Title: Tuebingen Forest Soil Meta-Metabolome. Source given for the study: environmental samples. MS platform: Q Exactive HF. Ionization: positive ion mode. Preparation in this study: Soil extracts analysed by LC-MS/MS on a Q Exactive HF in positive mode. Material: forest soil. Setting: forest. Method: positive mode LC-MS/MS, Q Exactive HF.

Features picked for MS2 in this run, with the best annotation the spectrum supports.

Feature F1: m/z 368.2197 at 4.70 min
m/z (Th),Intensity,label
57.071,10,C4H9+
74.097,100,C4H12N+
81.071,7,C6H9+
93.070,8,C7H9+
95.086,8,C7H11+
107.086,8,C8H11+
119.085,6,C9H11+
136.062,13,
328.190,13,C18H27NNaO3+ loss of C3H4
368.219,64,precursor
Annotation: Ion formula C21H31NNaO3+; adduct and structure open. This ion alone may not settle the call. Confidence 0.93.

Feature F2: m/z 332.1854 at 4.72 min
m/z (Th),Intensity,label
60.045,100,C2H6NO+
95.086,29,C7H11+
107.086,30,C8H11+
109.102,33,C8H13+
171.080,30,C12H11O+
191.179,33,C14H23+
199.148,35,C15H19+
227.143,71,C16H19O+
273.148,30,
290.175,40,C17H24NO3+ loss of C2H2O
Annotation: Ion formula C19H26NO4+; adduct and structure open. Confidence 0.99.

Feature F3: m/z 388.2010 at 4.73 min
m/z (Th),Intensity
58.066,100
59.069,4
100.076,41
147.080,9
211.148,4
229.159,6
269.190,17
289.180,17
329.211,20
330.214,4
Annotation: No annotation.

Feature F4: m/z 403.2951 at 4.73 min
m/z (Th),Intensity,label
58.066,22,C3H8N+
60.045,15,C2H6NO+
74.097,99,C4H12N+
107.086,18,C8H11+
121.101,14,
136.062,23,
267.174,14,
269.189,14,
276.196,100,C17H26NO2+
277.199,19,
Annotation: Ion formula C24H39N2O3+; adduct and structure open. This ion alone may not settle the call. Confidence 0.98.

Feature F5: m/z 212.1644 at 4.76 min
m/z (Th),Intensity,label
67.055,36,C5H7+
69.070,84,C5H9+
81.070,55,C6H9+
83.086,100,C6H11+
93.070,49,C7H9+
107.086,40,C8H11+
149.132,85,C11H17+ loss of CH5NO2
166.159,96,C11H20N+ loss of CH2O2
167.143,28,C11H19O+ loss of CH3NO
212.164,87,precursor
Annotation: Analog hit: Dodecanedioic acid | O=C(O)CCCCCCCCCCC(=O)O | [M+H-H2O]+ | delta -0.9840 | +HN -O. That gives C12H22NO2+. Most simply O replaced by NH (such as acid to amide), position undetermined. The link is tentative.

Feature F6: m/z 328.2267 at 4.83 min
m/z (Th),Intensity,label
74.097,29,C4H12N+
107.086,27,C8H11+
147.080,49,C10H11O+
201.091,23,C13H13O2+
213.127,36,C15H17O+
251.179,31,C19H23+ loss of C2H7NO2
269.190,100,C19H25O+ loss of C2H5NO
270.193,23,
271.205,20,
328.227,56,precursor
Annotation: Ion formula C21H30NO2+; adduct and structure open. This ion alone may not settle the call. Confidence 0.94.

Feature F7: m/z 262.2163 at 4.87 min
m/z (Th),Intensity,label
60.045,10,C2H6NO+
83.086,8,C6H11+
95.086,9,C7H11+
105.070,21,C8H9+
119.086,40,C9H11+
133.101,100,
134.105,10,
147.117,14,
203.179,34,C15H23+ loss of C2H5NO
262.216,60,precursor
Annotation: Ion formula C17H28NO+; adduct and structure open. Confidence 0.99.

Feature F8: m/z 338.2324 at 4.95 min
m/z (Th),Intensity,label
74.097,100,
137.060,59,C8H9O2+
175.076,13,C11H11O2+
187.075,23,
239.070,12,
263.107,17,
270.089,26,
271.096,27,
291.101,42,
323.126,14,
Annotation: Ion formula C19H32NO4+; adduct and structure open. Confidence 0.99.

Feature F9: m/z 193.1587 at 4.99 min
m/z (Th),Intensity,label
93.070,39,C7H9+
95.086,31,C7H11+ loss of C6H10O
107.086,20,C8H11+ loss of C5H10O
109.101,21,C8H13+ loss of C5H8O
119.086,41,C9H11+ loss of C4H10O
133.101,32,
135.117,32,
137.096,100,C9H13O+ loss of C4H8
159.117,17,
193.159,95,precursor
Annotation: Ion formula C13H21O+; adduct and structure open. Confidence 1.00.
Chance of each structure: Ionone, CC(=O)C=CC1C(C)=CCCC1(C)C as [M+H]+ (0.15); 2-(3-hydroxy-3-methylbutyl)-4,4-dimethylcyclohex-2-en-1-one, CC(C)(O)CCC1=CC(C)(C)CCC1=O as [M+H-H2O]+ (0.04); 2-butyl-4,4-dimethyl-6-methylidenecyclohex-2-en-1-one, C=C1CC(C)(C)C=C(CCCC)C1=O as [M+H]+ (0.03); none of these (0.78)

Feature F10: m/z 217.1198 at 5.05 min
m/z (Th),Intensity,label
69.070,35,C5H9+
105.070,38,C8H9+
131.086,44,
145.101,36,
159.117,82,
171.117,74,
173.133,34,
194.943,71,
200.053,45,
217.122,100,precursor
Annotation: Ion formula C14H17O2+; adduct and structure open. Confidence 0.92.

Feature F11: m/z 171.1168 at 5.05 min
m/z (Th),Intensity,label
57.034,29,
72.045,37,
89.071,39,
128.062,13,C10H8+•
129.070,31,C10H9+ loss of C3H6
131.086,21,
143.086,97,C11H11+ loss of C2H4
146.081,15,
156.093,26,C12H12+•
171.117,100,
Annotation: Ion formula C13H15+; adduct and structure open. Confidence 0.98.

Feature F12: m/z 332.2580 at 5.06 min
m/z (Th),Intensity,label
84.081,52,C5H10N+
95.086,49,C7H11+
107.086,58,C8H11+
121.101,48,
123.081,48,C8H11O+
126.092,48,C7H12NO+
147.117,69,
149.096,57,C10H13O+
255.210,100,C19H27+ loss of C2H7NO2
332.259,86,precursor
Annotation: Ion C21H34NO2+, likely [M+H]+ of C21H33NO2; structure open. Confidence 0.77.
Chance of each structure for C21H33NO2 [M+H]+: C=C1CC23CCC4C(C)(NC(C)=O)CCCC4(C)C2CCC1(O)C3 (0.24); none of these (0.76)

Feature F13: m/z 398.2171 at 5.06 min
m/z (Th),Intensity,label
57.071,8,C4H9+
74.097,100,
75.045,4,C3H7O2+
93.070,6,C7H9+
95.086,4,
107.086,23,C8H11+
121.101,5,
136.062,17,
149.096,5,C10H13O+
167.107,7,C10H15O2+
Annotation: Ion formula C20H32NO7+; adduct and structure open. Confidence 0.91.

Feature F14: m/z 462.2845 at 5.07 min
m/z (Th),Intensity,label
60.045,17,
74.097,90,
95.086,18,C7H11+
121.101,18,
131.086,32,
136.062,81,
149.096,17,C10H13O+
171.117,100,
267.210,25,C20H27+
462.285,17,precursor
Annotation: Ion formula C26H40NO6+; adduct and structure open. Confidence 0.99.

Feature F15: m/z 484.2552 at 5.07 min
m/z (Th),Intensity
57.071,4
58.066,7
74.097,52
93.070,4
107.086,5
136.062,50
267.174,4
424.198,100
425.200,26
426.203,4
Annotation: Not annotated.

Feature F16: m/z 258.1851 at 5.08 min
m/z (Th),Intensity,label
60.045,18,C2H6NO+
157.101,100,
158.105,14,
159.117,16,
174.127,8,C12H16N+ loss of C5H8O
199.148,81,C15H19+ loss of C2H5NO
200.151,14,
216.175,64,C15H22N+ loss of C2H2O
217.178,12,
258.185,27,precursor
Annotation: Ion formula C17H24NO+; adduct and structure open. Confidence 0.93.

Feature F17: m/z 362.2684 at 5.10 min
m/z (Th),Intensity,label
60.045,34,C2H6NO+
74.097,37,C4H12N+
81.070,33,C6H9+
93.070,30,C7H9+
95.086,29,C7H11+
107.086,39,C8H11+
119.086,26,C9H11+
121.101,35,
133.101,30,
362.269,100,precursor
Annotation: Ion formula C22H36NO3+; adduct and structure open. Confidence 1.00.

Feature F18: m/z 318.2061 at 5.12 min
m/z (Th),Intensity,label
60.045,40,
81.070,32,C6H9+
95.086,51,C7H11+
107.086,33,C8H11+
133.065,100,C9H9O+
147.080,92,C10H11O+
159.081,38,C11H11O+
199.148,35,C15H19+
241.159,47,C17H21O+ loss of C2H7NO2
259.169,42,C17H23O2+ loss of C2H5NO
Annotation: Ion formula C19H28NO3+; adduct and structure open. Confidence 1.00.

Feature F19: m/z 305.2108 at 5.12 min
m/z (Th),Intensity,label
85.065,16,C5H9O+
95.086,11,C7H11+
107.086,13,C8H11+
133.101,14,
187.112,25,C13H15O+
213.127,22,
269.190,34,C19H25O+ loss of 2 H2O
287.200,95,C19H27O2+ loss of H2O
288.204,22,
305.211,100,precursor
Annotation: Ion C19H29O3+, likely [M+H]+ of C19H28O3; structure open. Confidence 0.98.

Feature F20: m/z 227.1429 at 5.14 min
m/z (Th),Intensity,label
81.070,7,C6H9+
133.065,22,C9H9O+ loss of C7H10
145.065,7,C10H9O+ loss of C6H10
147.080,14,C10H11O+ loss of C6H8
157.065,12,C11H9O+ loss of C5H10
159.081,10,C11H11O+ loss of C5H8
171.080,100,C12H11O+ loss of C4H8
172.084,16,
185.096,20,C13H13O+ loss of C3H6
227.143,67,precursor
Annotation: Ion formula C16H19O+; adduct and structure open. Confidence 1.00.

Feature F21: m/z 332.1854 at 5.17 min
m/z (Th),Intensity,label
60.045,18,
133.065,18,C9H9O+
147.080,8,C10H11O+
171.080,27,C12H11O+
172.084,4,
185.096,5,C13H13O+
227.143,100,C16H19O+
228.146,21,
273.148,29,C17H21O3+ loss of C2H5NO
274.152,6,
Annotation: Ion formula C19H26NO4+; adduct and structure open. Confidence 0.99.

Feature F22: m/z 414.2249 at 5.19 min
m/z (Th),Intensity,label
57.071,8,C4H9+
74.097,99,C4H12N+
81.070,3,
93.070,4,
107.086,4,C8H11+
121.101,5,
133.101,4,
136.062,9,
285.184,5,
414.224,100,precursor
Annotation: Ion formula C22H33NNaO5+; adduct and structure open. This ion alone may not settle the call. Confidence 0.98.

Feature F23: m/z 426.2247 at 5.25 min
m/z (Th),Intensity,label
57.071,8,C4H9+
70.066,3,
74.097,100,C4H12N+
75.100,4,
81.070,3,
93.070,3,
136.062,12,
216.995,6,
251.181,3,
426.224,55,precursor
Annotation: Ion formula C23H33NNaO5+; adduct and structure open. This ion alone may not settle the call. Confidence 0.96.

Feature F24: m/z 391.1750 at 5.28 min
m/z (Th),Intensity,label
74.097,52,
95.086,9,C7H11+
177.055,100,C10H9O3+
178.058,11,
191.070,10,C11H11O3+
231.138,9,C15H19O2+
254.198,17,
272.209,19,
273.149,10,C17H21O3+
275.163,10,
Annotation: Ion C21H27O7+, likely [M+H]+ of C21H26O7; structure open. Confidence 0.91.

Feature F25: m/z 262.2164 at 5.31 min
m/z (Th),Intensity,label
60.045,32,C2H6NO+
95.086,29,C7H11+
105.070,38,C8H9+
109.101,30,C8H13+
119.086,66,C9H11+
121.101,22,
133.101,27,
147.117,37,
203.179,74,C15H23+ loss of C2H5NO
262.216,100,precursor
Annotation: Ion formula C17H28NO+; adduct and structure open. Confidence 0.99.

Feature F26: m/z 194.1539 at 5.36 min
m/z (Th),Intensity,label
58.066,6,C3H8N+
60.045,56,C2H6NO+
93.070,67,C7H9+
107.086,58,C8H11+ loss of C4H9NO
109.101,10,C8H13+ loss of C4H7NO
135.044,10,
135.117,47,
152.143,100,C10H18N+ loss of C2H2O
153.147,10,
194.154,66,precursor
Annotation: Ion formula C12H20NO+; adduct and structure open. Confidence 0.99.

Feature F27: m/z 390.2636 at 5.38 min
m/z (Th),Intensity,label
74.097,38,C4H12N+
121.101,42,
145.101,40,
147.117,32,
171.117,35,
253.195,100,C19H25+
271.205,34,C19H27O+
313.215,70,
314.214,49,
390.266,76,precursor
Annotation: Ion formula C23H36NO4+; adduct and structure open. Confidence 1.00.

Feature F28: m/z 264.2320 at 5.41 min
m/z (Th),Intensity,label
60.045,9,C2H6NO+
81.070,6,C6H9+
95.086,9,C7H11+
109.101,11,C8H13+
121.101,5,
123.117,6,
135.117,7,
149.133,11,C11H17+
205.195,5,C15H25+ loss of C2H5NO
264.232,100,precursor
Annotation: Ion formula C17H30NO+; adduct and structure open. Confidence 1.00.

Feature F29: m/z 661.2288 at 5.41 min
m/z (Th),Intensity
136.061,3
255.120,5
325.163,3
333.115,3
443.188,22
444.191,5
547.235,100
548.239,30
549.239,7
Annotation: No annotation.

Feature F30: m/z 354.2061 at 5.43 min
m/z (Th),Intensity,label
210.128,6,C15H16N+
266.190,16,C19H24N+ loss of C3H4O3
308.201,8,C21H26NO+ loss of CH2O2
312.195,36,C20H26NO2+ loss of C2H2O
313.199,9,
314.211,44,
315.216,8,
336.195,24,C22H26NO2+ loss of H2O
337.199,6,
354.206,100,precursor
Annotation: Ion formula C22H28NO3+; adduct and structure open. Confidence 1.00.

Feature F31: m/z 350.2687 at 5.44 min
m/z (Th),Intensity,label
57.071,9,C4H9+
74.097,100,
81.070,8,C6H9+
93.070,10,C7H9+
95.086,9,C7H11+
107.086,11,C8H11+
121.101,9,
133.101,7,
136.062,9,
312.196,6,
Annotation: Ion formula C21H36NO3+; adduct and structure open. Confidence 1.00.

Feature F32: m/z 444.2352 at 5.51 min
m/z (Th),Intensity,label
60.045,15,C2H6NO+
74.097,100,C4H12N+
95.086,16,C7H11+
136.062,63,
171.117,17,
173.133,14,
253.195,28,C19H25+
271.205,18,C19H27O+
283.205,35,C20H27O+
330.242,41,C21H32NO2+
Annotation: Ion formula C23H35NNaO6+; adduct and structure open. This ion alone may not settle the call. Confidence 0.92.

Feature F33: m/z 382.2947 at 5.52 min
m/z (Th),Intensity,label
57.071,9,C4H9+
74.097,100,
81.070,10,C6H9+
95.086,22,C7H11+
107.086,13,C8H11+
121.101,10,
135.117,14,
136.062,11,
177.164,15,C13H21+
247.169,12,
Annotation: Ion formula C22H40NO4+; adduct and structure open. Confidence 0.99.

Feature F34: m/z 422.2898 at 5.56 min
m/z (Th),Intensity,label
57.071,10,C4H9+
74.097,100,
81.070,5,C6H9+
95.050,5,C6H7O+
95.086,5,C7H11+
107.086,6,C8H11+
119.086,5,C9H11+
136.062,26,
145.101,5,
269.226,10,C20H29+
Annotation: Ion formula C24H40NO5+; adduct and structure open. Confidence 0.96.

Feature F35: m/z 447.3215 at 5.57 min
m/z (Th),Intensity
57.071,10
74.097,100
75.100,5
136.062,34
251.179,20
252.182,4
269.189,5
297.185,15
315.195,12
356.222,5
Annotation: Unassigned.

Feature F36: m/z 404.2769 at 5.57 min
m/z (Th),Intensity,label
74.097,100,C4H12N+
81.070,22,C6H9+
95.086,26,C7H11+
107.086,23,C8H11+
109.101,21,C8H13+
121.101,21,
136.062,46,
301.216,47,C20H29O2+
345.206,22,
404.278,89,precursor
Annotation: Ion formula C22H39NNaO4+; adduct and structure open. This ion alone may not settle the call. Confidence 0.96.

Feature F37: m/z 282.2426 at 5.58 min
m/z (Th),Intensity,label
60.045,100,
81.070,25,C6H9+
95.086,25,C7H11+
107.086,19,C8H11+
109.101,22,C8H13+
121.101,26,
123.117,19,
135.117,30,
149.133,47,C11H17+
205.195,55,C15H25+ loss of C2H7NO2
Annotation: Ion formula C17H32NO2+; adduct and structure open. Confidence 1.00.

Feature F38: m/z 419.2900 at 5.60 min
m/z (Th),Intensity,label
57.071,14,C4H9+
74.097,100,C4H12N+
93.070,10,C7H9+
95.086,9,C7H11+
107.086,9,C8H11+
136.062,33,
251.179,11,
269.189,12,C19H25O+
315.195,67,C20H27O3+
316.199,18,
Annotation: Ion formula C24H39N2O4+; adduct and structure open. This ion alone may not settle the call. Confidence 0.94.
